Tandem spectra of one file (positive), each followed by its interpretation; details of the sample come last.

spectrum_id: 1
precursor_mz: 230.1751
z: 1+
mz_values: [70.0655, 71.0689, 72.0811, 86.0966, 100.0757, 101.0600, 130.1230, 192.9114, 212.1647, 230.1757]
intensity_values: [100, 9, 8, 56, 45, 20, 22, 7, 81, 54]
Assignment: The ion is C12H24NO3+. Confidence 1.00. Elutes at 2.6 min.
Peaks: m/z 230.1757 precursor | m/z 212.1647 C12H22NO2+ (H2O lost) | m/z 130.1230 C7H16NO+ | m/z 101.0600 C5H9O2+ | m/z 100.0757 C5H10NO+ | m/z 86.0966 C5H12N+ | m/z 72.0811 C4H10N+ | m/z 70.0655 C4H8N+

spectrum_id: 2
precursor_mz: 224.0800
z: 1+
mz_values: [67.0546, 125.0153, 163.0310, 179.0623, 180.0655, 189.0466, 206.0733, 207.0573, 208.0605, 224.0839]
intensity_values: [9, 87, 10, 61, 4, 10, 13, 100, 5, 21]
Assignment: No confident match or formula. Elutes at 2.4 min.

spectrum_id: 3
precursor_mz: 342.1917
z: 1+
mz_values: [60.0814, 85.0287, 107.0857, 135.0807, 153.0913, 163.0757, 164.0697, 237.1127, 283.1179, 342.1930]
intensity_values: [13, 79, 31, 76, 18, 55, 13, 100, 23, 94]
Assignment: Fragments are those of a acylcarnitine. Mass fits CAR 10:3;O2, C17H27NO6, as [M+H]+. Only the carbons, unsaturation and extra oxygens of the chain are known. Elutes at 3.0 min.
Peaks: m/z 342.1930 precursor | m/z 283.1179 C14H19O6+ (C3H9N lost) | m/z 237.1127 C13H17O4+ | m/z 163.0757 C10H11O2+ | m/z 153.0913 C9H13O2+ | m/z 135.0807 C9H11O+ | m/z 107.0857 C8H11+ | m/z 85.0287 C4H5O2+ | m/z 60.0814 C3H10N+

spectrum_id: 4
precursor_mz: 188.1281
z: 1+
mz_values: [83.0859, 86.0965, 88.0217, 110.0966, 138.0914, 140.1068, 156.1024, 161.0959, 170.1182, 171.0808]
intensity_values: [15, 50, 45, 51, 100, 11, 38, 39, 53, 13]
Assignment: Likely formula C9H17NO3 ([M+H]+, ion C9H18NO3+). Confidence 0.78. Elutes at 2.6 min.
Peaks: m/z 170.1182 C9H16NO2+ (H2O lost) | m/z 156.1024 C8H14NO2+ (CH4O lost) | m/z 140.1068 C8H14NO+ (CH4O2 lost) | m/z 138.0914 C8H12NO+ (CH6O2 lost) | m/z 110.0966 C7H12N+ (C2H6O3 lost) | m/z 86.0965 C5H12N+ | m/z 83.0859 C6H11+

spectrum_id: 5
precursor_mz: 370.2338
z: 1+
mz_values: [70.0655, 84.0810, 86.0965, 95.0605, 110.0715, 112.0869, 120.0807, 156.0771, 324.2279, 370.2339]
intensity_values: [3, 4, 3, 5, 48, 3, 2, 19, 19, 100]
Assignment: Tentative composition C18H32N3O5+. Likely class: Carboxylic acids and derivatives. Confidence 0.84. Elutes at 2.6 min.
Peaks: m/z 370.2339 precursor | m/z 324.2279 C17H30N3O3+ (CH2O2 lost) | m/z 156.0771 C6H10N3O2+ | m/z 120.0807 C8H10N+ | m/z 112.0869 C5H10N3+ | m/z 110.0715 C5H8N3+ | m/z 95.0605 C5H7N2+ | m/z 86.0965 C5H12N+ | m/z 84.0810 C5H10N+ | m/z 70.0655 C4H8N+

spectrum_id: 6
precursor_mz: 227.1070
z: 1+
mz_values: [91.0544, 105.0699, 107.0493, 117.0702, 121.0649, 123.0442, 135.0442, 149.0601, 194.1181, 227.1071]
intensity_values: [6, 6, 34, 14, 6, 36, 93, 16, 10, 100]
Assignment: Likely formula C15H14O2 ([M+H]+, ion C15H15O2+). Confidence 0.91. Elutes at 3.2 min.
Structure candidates for C15H14O2 [M+H]+, most likely first: 5-[(E)-2-(4-methylphenyl)ethenyl]benzene-1,3-diol, Cc1ccc(C=Cc2cc(O)cc(O)c2)cc1, p=15% | not listed, p=85%
Peaks: m/z 227.1071 precursor | m/z 149.0601 C9H9O2+ (C6H6 lost) | m/z 135.0442 C8H7O2+ (C7H8 lost) | m/z 123.0442 C7H7O2+ | m/z 121.0649 C8H9O+ | m/z 117.0702 C9H9+ | m/z 107.0493 C7H7O+ | m/z 105.0699 C8H9+ | m/z 91.0544 C7H7+

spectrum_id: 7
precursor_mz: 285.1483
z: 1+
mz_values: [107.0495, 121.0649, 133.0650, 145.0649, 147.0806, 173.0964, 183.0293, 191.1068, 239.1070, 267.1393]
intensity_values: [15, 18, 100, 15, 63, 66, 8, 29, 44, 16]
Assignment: The ion is C18H21O3+. Confidence 1.00. Elutes at 3.2 min.
Peaks: m/z 267.1393 C18H19O2+ (H2O lost) | m/z 239.1070 C16H15O2+ (C2H6O lost) | m/z 191.1068 C12H15O2+ (C6H6O lost) | m/z 173.0964 C12H13O+ | m/z 147.0806 C10H11O+ | m/z 145.0649 C10H9O+ | m/z 133.0650 C9H9O+ | m/z 121.0649 C8H9O+ | m/z 107.0495 C7H7O+

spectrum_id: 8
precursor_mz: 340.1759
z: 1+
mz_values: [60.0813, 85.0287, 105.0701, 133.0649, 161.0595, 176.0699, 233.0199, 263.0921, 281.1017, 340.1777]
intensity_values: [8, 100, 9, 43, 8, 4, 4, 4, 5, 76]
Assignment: The ion is C17H26NO6+. Likely class: Fatty Acyls. Confidence 1.00. Elutes at 2.7 min.
Peaks: m/z 340.1777 precursor | m/z 281.1017 C14H17O6+ (C3H9N lost) | m/z 263.0921 C14H15O5+ (C3H11NO lost) | m/z 176.0699 C10H10NO2+ | m/z 161.0595 C10H9O2+ | m/z 133.0649 C9H9O+ | m/z 105.0701 C8H9+ | m/z 85.0287 C4H5O2+ | m/z 60.0813 C3H10N+

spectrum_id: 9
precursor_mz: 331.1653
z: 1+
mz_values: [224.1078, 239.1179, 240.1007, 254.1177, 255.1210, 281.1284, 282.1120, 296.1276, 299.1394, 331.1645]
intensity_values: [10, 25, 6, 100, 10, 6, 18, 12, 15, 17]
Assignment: Likely formula C18H22N2O4 ([M+H]+, ion C18H23N2O4+). Confidence 0.81. Elutes at 2.4 min.
Peaks: m/z 331.1645 precursor | m/z 299.1394 C17H19N2O3+ (CH4O lost) | m/z 296.1276 C18H18NO3+ (H2O + NH3 lost) | m/z 282.1120 C17H16NO3+ (CH7NO lost) | m/z 281.1284 C17H17N2O2+ (CH6O2 lost) | m/z 254.1177 C16H16NO2+ (C2H7NO2 lost) | m/z 239.1179 C15H15N2O+ (C3H8O3 lost) | m/z 224.1078 C15H14NO+

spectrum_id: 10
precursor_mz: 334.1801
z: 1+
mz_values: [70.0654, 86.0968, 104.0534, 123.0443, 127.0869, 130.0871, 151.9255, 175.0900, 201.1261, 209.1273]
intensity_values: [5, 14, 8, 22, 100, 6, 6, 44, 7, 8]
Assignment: Likely formula C14H27N3O4S ([M+H]+, ion C14H28N3O4S+). Confidence 0.96. Elutes at 2.4 min.
Peaks: m/z 175.0900 C7H15N2OS+ | m/z 130.0871 C6H12NO2+ | m/z 127.0869 C6H11N2O+ | m/z 123.0443 C7H7O2+ | m/z 104.0534 C4H10NS+ | m/z 86.0968 C5H12N+ | m/z 70.0654 C4H8N+

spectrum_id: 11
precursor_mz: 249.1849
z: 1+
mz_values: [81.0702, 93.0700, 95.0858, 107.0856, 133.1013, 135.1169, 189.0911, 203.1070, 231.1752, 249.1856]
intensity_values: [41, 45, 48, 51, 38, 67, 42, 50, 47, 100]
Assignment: The ion is C16H25O2+. Confidence 1.00. Elutes at 3.5 min.
Peaks: m/z 249.1856 precursor | m/z 231.1752 C16H23O+ (H2O lost) | m/z 135.1169 C10H15+ | m/z 133.1013 C10H13+ | m/z 107.0856 C8H11+ | m/z 95.0858 C7H11+ | m/z 93.0700 C7H9+ | m/z 81.0702 C6H9+

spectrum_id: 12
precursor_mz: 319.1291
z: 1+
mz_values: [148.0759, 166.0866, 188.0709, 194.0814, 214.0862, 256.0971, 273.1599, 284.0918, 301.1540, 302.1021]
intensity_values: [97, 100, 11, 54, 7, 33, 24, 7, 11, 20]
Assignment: Tentative composition C16H19N2O5+. Confidence 0.59. Elutes at 3.5 min.
Peaks: m/z 302.1021 C16H16NO5+ (NH3 lost) | m/z 284.0918 C16H14NO4+ (H2O + NH3 lost) | m/z 256.0971 C15H14NO3+ (CH5NO2 lost) | m/z 214.0862 C13H12NO2+ | m/z 194.0814 C10H12NO3+ | m/z 188.0709 C11H10NO2+ | m/z 166.0866 C9H12NO2+ | m/z 148.0759 C9H10NO+

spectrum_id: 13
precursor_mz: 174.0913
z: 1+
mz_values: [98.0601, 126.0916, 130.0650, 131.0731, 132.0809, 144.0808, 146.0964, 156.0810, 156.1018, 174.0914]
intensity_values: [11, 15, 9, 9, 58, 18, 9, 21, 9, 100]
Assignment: Likely formula C11H11NO ([M+H]+, ion C11H12NO+). Confidence 0.85. Elutes at 2.6 min.
Structure candidates for C11H11NO [M+H]+, most likely first: Pyroquilon, O=C1CCc2cccc3c2N1CC3, p=48% | C=C=CC1=CN=CC2CCC(=O)C12, p=6% | 3-(1H-indol-3-yl)prop-2-en-1-ol, OCC=Cc1c[nH]c2ccccc12, p=5% | not listed, p=41%
Peaks: m/z 174.0914 precursor | m/z 156.0810 C11H10N+ (H2O lost) | m/z 146.0964 C10H12N+ (CO lost) | m/z 144.0808 C10H10N+ (CH2O lost) | m/z 132.0809 C9H10N+ (C2H2O lost) | m/z 131.0731 C9H9N+• | m/z 130.0650 C9H8N+ (C2H4O lost) | m/z 98.0601 C5H8NO+ (C6H4 lost)

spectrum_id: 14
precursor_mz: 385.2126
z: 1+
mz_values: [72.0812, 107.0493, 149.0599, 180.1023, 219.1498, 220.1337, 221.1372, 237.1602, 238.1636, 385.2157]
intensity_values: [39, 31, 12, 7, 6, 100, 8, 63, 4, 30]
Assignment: The ion is C22H29N2O4+. Confidence 0.98. Elutes at 3.2 min.
Peaks: m/z 385.2157 precursor | m/z 237.1602 C13H21N2O2+ | m/z 220.1337 C13H18NO2+ | m/z 219.1498 C13H19N2O+ | m/z 180.1023 C10H14NO2+ | m/z 149.0599 C9H9O2+ | m/z 107.0493 C7H7O+ | m/z 72.0812 C4H10N+

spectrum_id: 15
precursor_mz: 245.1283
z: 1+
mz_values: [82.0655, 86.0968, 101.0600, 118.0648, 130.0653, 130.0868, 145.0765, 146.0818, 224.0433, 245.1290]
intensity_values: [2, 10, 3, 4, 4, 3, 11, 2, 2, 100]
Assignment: The ion is C14H17N2O2+. Confidence 0.92. Elutes at 2.5 min.
Peaks: m/z 245.1290 precursor | m/z 145.0765 C9H9N2+ | m/z 130.0868 C6H12NO2+ | m/z 130.0653 C9H8N+ | m/z 118.0648 C8H8N+ | m/z 101.0600 C5H9O2+ | m/z 86.0968 C5H12N+ | m/z 82.0655 C5H8N+

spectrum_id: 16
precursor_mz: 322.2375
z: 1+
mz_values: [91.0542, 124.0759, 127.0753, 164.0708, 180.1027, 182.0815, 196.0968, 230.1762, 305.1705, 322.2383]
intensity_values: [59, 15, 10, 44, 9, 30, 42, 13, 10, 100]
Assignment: The ion is C19H32NO3+. Confidence 0.99. Elutes at 2.9 min.
Structure candidates for C19H32NO3 [M]+, most likely first: C[N+](C)(CCCCCCCCC(O)C(=O)O)Cc1ccccc1 (in silico), p=20% | not listed, p=80%
Peaks: m/z 322.2383 precursor | m/z 230.1762 C12H24NO3+ (C7H8 lost) | m/z 196.0968 C10H14NO3+ | m/z 182.0815 C9H12NO3+ | m/z 180.1027 C10H14NO2+ | m/z 164.0708 C9H10NO2+ | m/z 127.0753 C7H11O2+ | m/z 124.0759 C7H10NO+ | m/z 91.0542 C7H7+

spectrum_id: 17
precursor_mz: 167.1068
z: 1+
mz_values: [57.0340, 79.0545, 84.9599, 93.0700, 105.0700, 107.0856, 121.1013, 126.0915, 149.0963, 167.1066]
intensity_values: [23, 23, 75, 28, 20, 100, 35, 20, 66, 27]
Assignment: The ion is C10H15O2+. Confidence 1.00. Elutes at 2.6 min.
Peaks: m/z 167.1066 precursor | m/z 149.0963 C10H13O+ (H2O lost) | m/z 121.1013 C9H13+ (CH2O2 lost) | m/z 107.0856 C8H11+ (C2H4O2 lost) | m/z 105.0700 C8H9+ (C2H6O2 lost) | m/z 93.0700 C7H9+ (C3H6O2 lost) | m/z 79.0545 C6H7+ (C4H8O2 lost) | m/z 57.0340 C3H5O+

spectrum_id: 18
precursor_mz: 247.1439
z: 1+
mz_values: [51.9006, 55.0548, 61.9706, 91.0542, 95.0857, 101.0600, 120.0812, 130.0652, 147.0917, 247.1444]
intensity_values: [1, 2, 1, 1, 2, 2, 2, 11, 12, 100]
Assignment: The ion is C14H19N2O2+. Confidence 0.99. Elutes at 2.4 min.
Peaks: m/z 247.1444 precursor | m/z 147.0917 C9H11N2+ | m/z 130.0652 C9H8N+ | m/z 120.0812 C8H10N+ | m/z 101.0600 C5H9O2+ | m/z 95.0857 C7H11+ | m/z 91.0542 C7H7+ | m/z 55.0548 C4H7+

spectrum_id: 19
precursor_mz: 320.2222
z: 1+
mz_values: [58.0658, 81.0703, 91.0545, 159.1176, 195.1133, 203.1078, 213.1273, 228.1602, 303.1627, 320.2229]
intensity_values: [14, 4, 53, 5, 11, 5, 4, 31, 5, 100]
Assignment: The ion is C19H30NO3+. Confidence 0.99. Elutes at 3.0 min.
Peaks: m/z 320.2229 precursor | m/z 228.1602 C12H22NO3+ (C7H8 lost) | m/z 203.1078 C13H15O2+ | m/z 159.1176 C12H15+ | m/z 91.0545 C7H7+ | m/z 81.0703 C6H9+ | m/z 58.0658 C3H8N+

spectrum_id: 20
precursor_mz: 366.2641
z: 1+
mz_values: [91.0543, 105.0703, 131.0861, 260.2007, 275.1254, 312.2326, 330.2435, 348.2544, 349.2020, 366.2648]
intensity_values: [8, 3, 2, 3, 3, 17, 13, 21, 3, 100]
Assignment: Likely formula C21H35NO4 ([M+H]+, ion C21H36NO4+). Confidence 0.88. Elutes at 3.3 min.
Peaks: m/z 366.2648 precursor | m/z 348.2544 C21H34NO3+ (H2O lost) | m/z 330.2435 C21H32NO2+ (2 H2O lost) | m/z 312.2326 C21H30NO+ (3 H2O lost) | m/z 260.2007 C17H26NO+ | m/z 131.0861 C10H11+ | m/z 105.0703 C8H9+ | m/z 91.0543 C7H7+

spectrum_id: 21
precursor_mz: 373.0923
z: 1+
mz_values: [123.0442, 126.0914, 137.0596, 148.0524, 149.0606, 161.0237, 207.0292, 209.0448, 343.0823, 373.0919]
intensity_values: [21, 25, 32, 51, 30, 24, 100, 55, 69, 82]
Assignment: Likely formula C19H16O8 ([M+H]+, ion C19H17O8+). Likely class: Coumarinolignans. Confidence 0.99. Elutes at 3.4 min.
Structure candidates for C19H16O8 [M+H]+, most likely first: COc1c2c(cc3ccc(=O)oc13)OC(c1ccc(O)c(O)c1)C(CO)O2, p=14% | COc1cc2ccc(=O)oc2c2c1OC(c1ccc(O)c(O)c1)C(CO)O2 (in silico), p=5% | COc1cc2ccc(=O)oc2c2c1OC(CO)C(c1ccc(O)c(O)c1)O2 (in silico), p=3% | not listed, p=78%
Peaks: m/z 373.0919 precursor | m/z 343.0823 C18H15O7+ (CH2O lost) | m/z 209.0448 C10H9O5+ | m/z 207.0292 C10H7O5+ | m/z 161.0237 C9H5O3+ | m/z 149.0606 C9H9O2+ | m/z 148.0524 C9H8O2+• | m/z 137.0596 C8H9O2+ | m/z 123.0442 C7H7O2+

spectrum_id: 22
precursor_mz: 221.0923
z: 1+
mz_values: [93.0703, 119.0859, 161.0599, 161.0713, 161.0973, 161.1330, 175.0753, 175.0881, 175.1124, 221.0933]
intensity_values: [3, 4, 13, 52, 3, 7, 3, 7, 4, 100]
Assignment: Likely formula C11H12N2O3 ([M+H]+, ion C11H13N2O3+). Confidence 0.83. Elutes at 2.6 min.
Peaks: m/z 221.0933 precursor | m/z 161.0713 C9H9N2O+ (C2H4O2 lost) | m/z 161.0599 C10H9O2+ (CH4N2O lost) | m/z 119.0859 C9H11+ | m/z 93.0703 C7H9+

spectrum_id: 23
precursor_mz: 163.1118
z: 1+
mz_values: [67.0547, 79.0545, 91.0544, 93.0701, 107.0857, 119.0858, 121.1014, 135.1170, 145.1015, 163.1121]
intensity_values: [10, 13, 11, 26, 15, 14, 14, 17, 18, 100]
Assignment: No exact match. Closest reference: Dihydrojasmonic Acid, CCCCCC1C(=O)CCC1CC(=O)O ([M+H-2H2O]+ 177.1274), shifted by -14.0157 (-CH2). Ion formula C11H15O+. The formula is firmer than the structure. Elutes at 3.5 min.
Peaks: m/z 163.1121 precursor | m/z 145.1015 C11H13+ (H2O lost) | m/z 135.1170 C10H15+ (CO lost) | m/z 121.1014 C9H13+ (C2H2O lost) | m/z 119.0858 C9H11+ (C2H4O lost) | m/z 107.0857 C8H11+ (C3H4O lost) | m/z 93.0701 C7H9+ (C4H6O lost) | m/z 91.0544 C7H7+ (C4H8O lost) | m/z 79.0545 C6H7+ (C5H8O lost) | m/z 67.0547 C5H7+ (C6H8O lost)

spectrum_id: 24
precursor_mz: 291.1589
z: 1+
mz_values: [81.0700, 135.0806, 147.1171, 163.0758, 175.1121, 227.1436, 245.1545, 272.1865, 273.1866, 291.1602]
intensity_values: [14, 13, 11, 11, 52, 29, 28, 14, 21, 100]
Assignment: Tentative composition C17H23O4+. Confidence 0.72. Elutes at 3.5 min.
Peaks: m/z 291.1602 precursor | m/z 245.1545 C16H21O2+ (CH2O2 lost) | m/z 227.1436 C16H19O+ (CH2O2 + H2O lost) | m/z 175.1121 C12H15O+ | m/z 163.0758 C10H11O2+ | m/z 147.1171 C11H15+ | m/z 135.0806 C9H11O+ | m/z 81.0700 C6H9+

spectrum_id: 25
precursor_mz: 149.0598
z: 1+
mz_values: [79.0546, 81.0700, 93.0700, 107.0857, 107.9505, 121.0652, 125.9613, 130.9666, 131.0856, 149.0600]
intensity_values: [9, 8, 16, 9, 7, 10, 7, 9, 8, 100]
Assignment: The ion is C9H9O2+. Possibly formed in the source. Confidence 1.00. Elutes at 2.6 min.
Peaks: m/z 149.0600 precursor | m/z 121.0652 C8H9O+ (CO lost) | m/z 93.0700 C7H9+ (C2O2 lost) | m/z 79.0546 C6H7+ (C3H2O2 lost)

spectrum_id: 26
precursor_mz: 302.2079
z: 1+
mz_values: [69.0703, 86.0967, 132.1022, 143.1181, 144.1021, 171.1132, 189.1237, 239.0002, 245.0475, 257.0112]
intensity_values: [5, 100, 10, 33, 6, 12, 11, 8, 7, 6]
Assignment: Level 3: related to the [M+H]+ ion of Leucylvaline, CC(C)CC(N)C(=O)NC(C(=O)O)C(C)C, with +C3H5NO (+71.0371 Da). Ion C14H28N3O4+, neutral C14H27N3O4. The formula is firmer than the structure. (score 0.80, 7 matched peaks). Elutes at 2.7 min.
Peaks: m/z 189.1237 C8H17N2O3+ | m/z 143.1181 C7H15N2O+ | m/z 132.1022 C6H14NO2+ | m/z 86.0967 C5H12N+ | m/z 69.0703 C5H9+

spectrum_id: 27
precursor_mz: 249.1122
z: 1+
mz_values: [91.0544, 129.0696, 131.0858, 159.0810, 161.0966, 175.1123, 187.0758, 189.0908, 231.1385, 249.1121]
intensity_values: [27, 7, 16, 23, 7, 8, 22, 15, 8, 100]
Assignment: The ion is C14H17O4+. Confidence 0.99. Elutes at 3.0 min.
Peaks: m/z 249.1121 precursor | m/z 189.0908 C12H13O2+ (C2H4O2 lost) | m/z 187.0758 C12H11O2+ (C2H6O2 lost) | m/z 175.1123 C12H15O+ (C2H2O3 lost) | m/z 161.0966 C11H13O+ (C3H4O3 lost) | m/z 159.0810 C11H11O+ (C3H6O3 lost) | m/z 131.0858 C10H11+ | m/z 129.0696 C10H9+ | m/z 91.0544 C7H7+

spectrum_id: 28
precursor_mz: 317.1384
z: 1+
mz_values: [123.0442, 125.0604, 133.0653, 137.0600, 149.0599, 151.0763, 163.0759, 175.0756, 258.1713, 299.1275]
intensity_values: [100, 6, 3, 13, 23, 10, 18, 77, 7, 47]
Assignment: The ion is C18H21O5+. Confidence 1.00. Elutes at 2.5 min.
Peaks: m/z 299.1275 C18H19O4+ (H2O lost) | m/z 175.0756 C11H11O2+ | m/z 163.0759 C10H11O2+ | m/z 151.0763 C9H11O2+ | m/z 149.0599 C9H9O2+ | m/z 137.0600 C8H9O2+ | m/z 125.0604 C7H9O2+ | m/z 123.0442 C7H7O2+

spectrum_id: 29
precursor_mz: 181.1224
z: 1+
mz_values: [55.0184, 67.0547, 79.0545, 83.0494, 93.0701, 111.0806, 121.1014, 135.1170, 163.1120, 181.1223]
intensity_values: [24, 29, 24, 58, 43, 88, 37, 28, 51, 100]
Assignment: The ion is C11H17O2+. Confidence 1.00. Elutes at 3.5 min.
Peaks: m/z 181.1223 precursor | m/z 163.1120 C11H15O+ (H2O lost) | m/z 135.1170 C10H15+ (CH2O2 lost) | m/z 121.1014 C9H13+ (C2H4O2 lost) | m/z 111.0806 C7H11O+ (C4H6O lost) | m/z 93.0701 C7H9+ (C4H8O2 lost) | m/z 83.0494 C5H7O+ (C6H10O lost) | m/z 79.0545 C6H7+ | m/z 67.0547 C5H7+ | m/z 55.0184 C3H3O+

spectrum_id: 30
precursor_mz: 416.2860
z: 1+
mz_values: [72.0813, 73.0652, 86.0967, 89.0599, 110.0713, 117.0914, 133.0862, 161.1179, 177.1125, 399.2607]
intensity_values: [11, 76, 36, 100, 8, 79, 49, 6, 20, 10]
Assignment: The ion is C18H42NO9+. Likely class: Organooxygen compounds. Confidence 1.00. Elutes at 3.1 min.
Peaks: m/z 399.2607 C18H39O9+ (NH3 lost) | m/z 177.1125 C8H17O4+ | m/z 161.1179 C8H17O3+ | m/z 133.0862 C6H13O3+ | m/z 117.0914 C6H13O2+ | m/z 89.0599 C4H9O2+ | m/z 73.0652 C4H9O+

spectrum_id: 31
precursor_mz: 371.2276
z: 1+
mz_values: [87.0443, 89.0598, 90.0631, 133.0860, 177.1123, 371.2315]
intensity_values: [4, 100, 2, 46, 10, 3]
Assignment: The ion is C16H35O9+. Likely class: Organooxygen compounds. Confidence 0.99. Elutes at 2.5 min.
Peaks: m/z 371.2315 precursor | m/z 177.1123 C8H17O4+ | m/z 133.0860 C6H13O3+ | m/z 89.0598 C4H9O2+ | m/z 87.0443 C4H7O2+

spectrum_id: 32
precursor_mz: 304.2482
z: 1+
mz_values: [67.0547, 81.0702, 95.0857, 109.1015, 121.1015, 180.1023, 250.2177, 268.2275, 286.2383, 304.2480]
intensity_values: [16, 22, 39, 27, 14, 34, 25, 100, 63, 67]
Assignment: Likely formula C16H33NO4 ([M+H]+, ion C16H34NO4+). Confidence 0.96. Elutes at 3.1 min.
Peaks: m/z 304.2480 precursor | m/z 286.2383 C16H32NO3+ (H2O lost) | m/z 268.2275 C16H30NO2+ (2 H2O lost) | m/z 250.2177 C16H28NO+ (3 H2O lost) | m/z 121.1015 C9H13+ | m/z 109.1015 C8H13+ | m/z 95.0857 C7H11+ | m/z 81.0702 C6H9+ | m/z 67.0547 C5H7+

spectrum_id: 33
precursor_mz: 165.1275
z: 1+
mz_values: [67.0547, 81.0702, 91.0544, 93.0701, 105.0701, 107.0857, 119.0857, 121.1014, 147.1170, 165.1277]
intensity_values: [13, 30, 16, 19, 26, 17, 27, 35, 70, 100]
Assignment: The ion is C11H17O+. Likely class: Organooxygen compounds. Possibly formed in the source. Confidence 1.00. Elutes at 3.4 min.
Peaks: m/z 165.1277 precursor | m/z 147.1170 C11H15+ (H2O lost) | m/z 121.1014 C9H13+ (C2H4O lost) | m/z 119.0857 C9H11+ (C2H6O lost) | m/z 107.0857 C8H11+ (C3H6O lost) | m/z 105.0701 C8H9+ (C3H8O lost) | m/z 93.0701 C7H9+ (C4H8O lost) | m/z 91.0544 C7H7+ (C4H10O lost) | m/z 81.0702 C6H9+ (C5H8O lost) | m/z 67.0547 C5H7+ (C6H10O lost)

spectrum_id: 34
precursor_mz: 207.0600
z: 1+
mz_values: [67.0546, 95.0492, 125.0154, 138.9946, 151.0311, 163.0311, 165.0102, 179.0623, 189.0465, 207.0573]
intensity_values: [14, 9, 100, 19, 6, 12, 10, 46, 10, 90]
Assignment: The ion is C12H12ClO+. Likely class: Benzene and substituted derivatives. Confidence 0.92. Elutes at 2.4 min.
Peaks: m/z 207.0573 precursor | m/z 189.0465 C12H10Cl+ (H2O lost) | m/z 179.0623 C11H12Cl+ (CO lost) | m/z 165.0102 C9H6ClO+ (C3H6 lost) | m/z 163.0311 C10H8Cl+ (C2H4O lost) | m/z 151.0311 C9H8Cl+ (C3H4O lost) | m/z 138.9946 C7H4ClO+ (C5H8 lost) | m/z 125.0154 C7H6Cl+ (C5H6O lost) | m/z 95.0492 C6H7O+ | m/z 67.0546 C5H7+

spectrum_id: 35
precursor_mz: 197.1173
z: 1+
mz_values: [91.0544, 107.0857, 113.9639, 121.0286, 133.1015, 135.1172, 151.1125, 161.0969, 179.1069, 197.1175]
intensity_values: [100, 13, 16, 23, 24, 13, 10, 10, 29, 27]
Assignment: The ion is C11H17O3+. Confidence 1.00. Elutes at 3.0 min.
Peaks: m/z 197.1175 precursor | m/z 179.1069 C11H15O2+ (H2O lost) | m/z 161.0969 C11H13O+ (2 H2O lost) | m/z 151.1125 C10H15O+ (CH2O2 lost) | m/z 135.1172 C10H15+ (CH2O3 lost) | m/z 133.1015 C10H13+ (CH2O2 + H2O lost) | m/z 107.0857 C8H11+ (C3H6O3 lost) | m/z 91.0544 C7H7+

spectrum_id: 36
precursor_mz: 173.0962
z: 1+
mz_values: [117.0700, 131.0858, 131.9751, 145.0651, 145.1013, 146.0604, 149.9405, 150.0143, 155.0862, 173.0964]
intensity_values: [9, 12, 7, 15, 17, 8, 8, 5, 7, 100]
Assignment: The ion is C12H13O+. Confidence 0.99. Elutes at 3.2 min.
Peaks: m/z 173.0964 precursor | m/z 155.0862 C12H11+ (H2O lost) | m/z 145.1013 C11H13+ (CO lost) | m/z 145.0651 C10H9O+ (C2H4 lost) | m/z 131.0858 C10H11+ (C2H2O lost) | m/z 117.0700 C9H9+ (C3H4O lost)

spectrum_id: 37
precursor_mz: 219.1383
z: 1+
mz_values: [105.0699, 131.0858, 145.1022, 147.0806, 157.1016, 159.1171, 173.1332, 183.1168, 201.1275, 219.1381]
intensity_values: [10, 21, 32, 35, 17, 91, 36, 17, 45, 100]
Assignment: The ion is C14H19O2+. Confidence 1.00. Elutes at 2.9 min.
Peaks: m/z 219.1381 precursor | m/z 201.1275 C14H17O+ (H2O lost) | m/z 183.1168 C14H15+ (2 H2O lost) | m/z 173.1332 C13H17+ (CH2O2 lost) | m/z 159.1171 C12H15+ (C2H4O2 lost) | m/z 157.1016 C12H13+ (C2H6O2 lost) | m/z 147.0806 C10H11O+ (C4H8O lost) | m/z 145.1022 C11H13+ (C3H6O2 lost) | m/z 131.0858 C10H11+ (C4H8O2 lost) | m/z 105.0699 C8H9+

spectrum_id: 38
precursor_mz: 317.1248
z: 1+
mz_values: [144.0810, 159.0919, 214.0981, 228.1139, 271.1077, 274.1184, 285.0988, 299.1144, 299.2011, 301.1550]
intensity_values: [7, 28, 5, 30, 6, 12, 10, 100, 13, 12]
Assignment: Likely formula C15H16N4O4 ([M+H]+, ion C15H17N4O4+). Likely class: Pteridines and derivatives. Confidence 0.84. Elutes at 3.0 min.
Peaks: m/z 299.1144 C15H15N4O3+ (H2O lost) | m/z 285.0988 C14H13N4O3+ (CH4O lost) | m/z 274.1184 C14H16N3O3+ (HNCO lost) | m/z 228.1139 C13H14N3O+ (C2H3NO3 lost) | m/z 214.0981 C12H12N3O+ | m/z 159.0919 C10H11N2+ | m/z 144.0810 C10H10N+

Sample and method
Organism or sample type: Rattus norvegicus
Mass spectrometer: Q Exactive
Preparation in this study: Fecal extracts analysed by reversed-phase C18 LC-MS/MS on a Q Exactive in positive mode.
Treatment: prebiotic diet
Material: feces
Setting: chronic disruption of rhythms
Title: ONR Primary - Rat - fecal
Accession: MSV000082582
